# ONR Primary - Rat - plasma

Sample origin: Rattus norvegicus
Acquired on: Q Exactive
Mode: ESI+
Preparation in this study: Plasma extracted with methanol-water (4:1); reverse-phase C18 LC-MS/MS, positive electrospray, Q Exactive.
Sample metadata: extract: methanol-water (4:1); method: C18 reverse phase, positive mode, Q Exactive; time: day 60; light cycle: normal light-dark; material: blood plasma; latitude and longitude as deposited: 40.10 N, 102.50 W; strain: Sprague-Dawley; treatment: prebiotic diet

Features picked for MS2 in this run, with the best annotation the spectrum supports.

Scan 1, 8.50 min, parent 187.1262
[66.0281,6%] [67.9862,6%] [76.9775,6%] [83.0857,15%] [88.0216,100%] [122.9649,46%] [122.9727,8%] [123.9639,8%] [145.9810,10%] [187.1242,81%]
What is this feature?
Unknown.

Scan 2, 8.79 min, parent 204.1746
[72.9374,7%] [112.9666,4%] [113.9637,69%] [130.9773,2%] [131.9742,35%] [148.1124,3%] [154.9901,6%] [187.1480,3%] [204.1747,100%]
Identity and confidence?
Unknown.

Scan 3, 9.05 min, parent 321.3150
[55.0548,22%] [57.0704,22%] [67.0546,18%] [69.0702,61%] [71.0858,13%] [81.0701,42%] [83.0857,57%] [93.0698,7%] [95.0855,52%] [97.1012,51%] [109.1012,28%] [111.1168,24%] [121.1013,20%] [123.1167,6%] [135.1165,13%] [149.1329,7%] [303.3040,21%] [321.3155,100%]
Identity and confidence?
Ion formula C22H41O+; adduct and structure open. Likely class: Fatty Acyls.
Assigned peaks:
- 321.3155 C22H41O+ precursor
- 303.3040 C22H39+ (loss of H2O)
- 149.1329 C11H17+ (loss of C11H24O)
- 135.1165 C10H15+ (loss of C12H26O)
- 123.1167 C9H15+ (loss of C13H26O)
- 121.1013 C9H13+
- 111.1168 C8H15+
- 109.1012 C8H13+
- 97.1012 C7H13+
- 95.0855 C7H11+
- 93.0698 C7H9+
- 83.0857 C6H11+
- 81.0701 C6H9+
- 71.0858 C5H11+
- 69.0702 C5H9+
- 67.0546 C5H7+
- 57.0704 C4H9+
- 55.0548 C4H7+

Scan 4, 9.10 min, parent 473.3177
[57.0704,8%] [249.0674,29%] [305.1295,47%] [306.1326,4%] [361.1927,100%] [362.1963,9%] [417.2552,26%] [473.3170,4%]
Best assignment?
Ion C29H46O3P+, likely [M+H]+ of C29H45O3P; structure open. Likely class: Benzene and substituted derivatives.
Candidates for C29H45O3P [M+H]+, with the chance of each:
- 25% CC(C)(C)c1ccc(OP(C)(=O)Oc2ccc(C(C)(C)C)cc2C(C)(C)C)c(C(C)(C)C)c1
- 14% bis(2,4-ditert-butylphenyl) methyl phosphite, COP(Oc1ccc(C(C)(C)C)cc1C(C)(C)C)Oc1ccc(C(C)(C)C)cc1C(C)(C)C
- 11% Cc1cc(C(C)(C)C)c(OP(O)Oc2ccc(C(C)(C)C)cc2C(C)(C)C)c(C(C)(C)C)c1
- 50% other
Assigned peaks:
- 473.3170 C29H46O3P+ precursor
- 417.2552 C25H38O3P+ (loss of C4H8)
- 361.1927 C21H30O3P+ (loss of C8H16)
- 305.1295 C17H22O3P+ (loss of C12H24)
- 249.0674 C13H14O3P+
- 57.0704 C4H9+

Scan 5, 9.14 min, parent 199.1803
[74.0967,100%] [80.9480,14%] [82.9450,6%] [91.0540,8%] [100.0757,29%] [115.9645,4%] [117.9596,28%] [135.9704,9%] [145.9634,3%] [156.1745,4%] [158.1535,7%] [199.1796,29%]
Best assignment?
Ion C11H23N2O+, likely [M+H]+ of C11H22N2O; structure open. Likely class: Organic carbonic acids and derivatives.
Candidates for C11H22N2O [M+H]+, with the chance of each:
- 23% 3-cyclohexyl-1,1-diethylurea, CCN(CC)C(=O)NC1CCCCC1
- 77% other
Assigned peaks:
- 199.1796 C11H23N2O+ precursor
- 158.1535 C9H20NO+ (loss of C2H3N)
- 100.0757 C5H10NO+ (loss of C6H13N)
- 91.0540 C7H7+ (loss of C4H16N2O)
- 74.0967 C4H12N+ (loss of C7H11NO)

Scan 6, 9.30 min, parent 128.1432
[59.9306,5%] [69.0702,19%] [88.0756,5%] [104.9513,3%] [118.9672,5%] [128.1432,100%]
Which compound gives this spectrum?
Ion formula C8H18N+; adduct and structure open.
Assigned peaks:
- 128.1432 C8H18N+ precursor
- 69.0702 C5H9+ (loss of C3H9N)

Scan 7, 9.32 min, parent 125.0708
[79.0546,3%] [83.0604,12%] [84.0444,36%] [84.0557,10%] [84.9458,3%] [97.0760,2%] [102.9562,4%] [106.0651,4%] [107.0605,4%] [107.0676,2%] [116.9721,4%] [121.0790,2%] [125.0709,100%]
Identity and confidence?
Ion formula C6H9N2O+; adduct and structure open.
Assigned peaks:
- 125.0709 C6H9N2O+ precursor
- 107.0605 C6H7N2+ (loss of H2O)
- 97.0760 C5H9N2+ (loss of CO)
- 84.0444 C4H6NO+ (loss of C2H3N)
- 83.0604 C4H7N2+ (loss of C2H2O)

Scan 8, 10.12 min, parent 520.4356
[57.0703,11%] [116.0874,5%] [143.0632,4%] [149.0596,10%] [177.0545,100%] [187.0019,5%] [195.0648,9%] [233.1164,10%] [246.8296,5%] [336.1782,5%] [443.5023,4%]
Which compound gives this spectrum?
Ion C32H58NO4+, likely [M+NH4]+ of C32H54O4; structure open.
Assigned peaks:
- 233.1164 C14H17O3+
- 195.0648 C10H11O4+
- 177.0545 C10H9O3+
- 149.0596 C9H9O2+
- 57.0703 C4H9+

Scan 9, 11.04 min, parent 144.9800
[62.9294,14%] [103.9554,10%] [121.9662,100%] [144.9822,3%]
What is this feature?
Unassigned.

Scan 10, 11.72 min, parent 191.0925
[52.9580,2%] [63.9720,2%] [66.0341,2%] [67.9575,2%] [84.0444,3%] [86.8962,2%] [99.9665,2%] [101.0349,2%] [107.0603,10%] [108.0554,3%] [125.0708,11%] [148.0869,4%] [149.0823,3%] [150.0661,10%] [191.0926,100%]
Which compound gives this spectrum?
Ion formula C9H11N4O+; adduct and structure open.
Assigned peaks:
- 191.0926 C9H11N4O+ precursor
- 150.0661 C7H8N3O+ (loss of C2H3N)
- 149.0823 C7H9N4+ (loss of C2H2O)
- 148.0869 C8H10N3+ (loss of HNCO)
- 125.0708 C6H9N2O+ (loss of C3H2N2)
- 108.0554 C5H6N3+ (loss of C4H5NO)
- 107.0603 C6H7N2+ (loss of C3H4N2O)
- 84.0444 C4H6NO+ (loss of C5H5N3)
- 66.0341 C4H4N+ (loss of C5H7N3O)

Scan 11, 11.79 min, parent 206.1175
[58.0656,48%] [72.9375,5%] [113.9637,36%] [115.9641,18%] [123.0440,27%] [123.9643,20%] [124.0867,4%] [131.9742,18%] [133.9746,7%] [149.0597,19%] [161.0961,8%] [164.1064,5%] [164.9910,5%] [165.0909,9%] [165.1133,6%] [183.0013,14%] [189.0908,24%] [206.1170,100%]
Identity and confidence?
Ion formula C12H16NO2+; adduct and structure open.
Assigned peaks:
- 206.1170 C12H16NO2+ precursor
- 189.0908 C12H13O2+ (loss of NH3)
- 165.0909 C10H13O2+ (loss of C2H3N)
- 164.1064 C10H14NO+ (loss of C2H2O)
- 161.0961 C11H13O+ (loss of CH3NO)
- 149.0597 C9H9O2+ (loss of C3H7N)
- 123.0440 C7H7O2+ (loss of C5H9N)
- 58.0656 C3H8N+ (loss of C9H8O2)

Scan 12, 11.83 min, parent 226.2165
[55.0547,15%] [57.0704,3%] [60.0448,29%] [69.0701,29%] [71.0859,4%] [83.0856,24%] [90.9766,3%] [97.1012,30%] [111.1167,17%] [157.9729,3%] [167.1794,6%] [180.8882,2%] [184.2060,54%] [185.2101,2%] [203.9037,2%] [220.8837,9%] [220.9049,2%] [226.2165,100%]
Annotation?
Ion formula C14H28NO+; adduct and structure open.
Assigned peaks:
- 226.2165 C14H28NO+ precursor
- 184.2060 C12H26N+ (loss of C2H2O)
- 167.1794 C12H23+ (loss of C2H5NO)
- 111.1167 C8H15+ (loss of C6H13NO)
- 97.1012 C7H13+ (loss of C7H15NO)
- 83.0856 C6H11+ (loss of C8H17NO)
- 71.0859 C5H11+ (loss of C9H17NO)
- 69.0701 C5H9+ (loss of C9H19NO)
- 60.0448 C2H6NO+ (loss of C12H22)
- 57.0704 C4H9+ (loss of C10H19NO)
- 55.0547 C4H7+ (loss of C10H21NO)
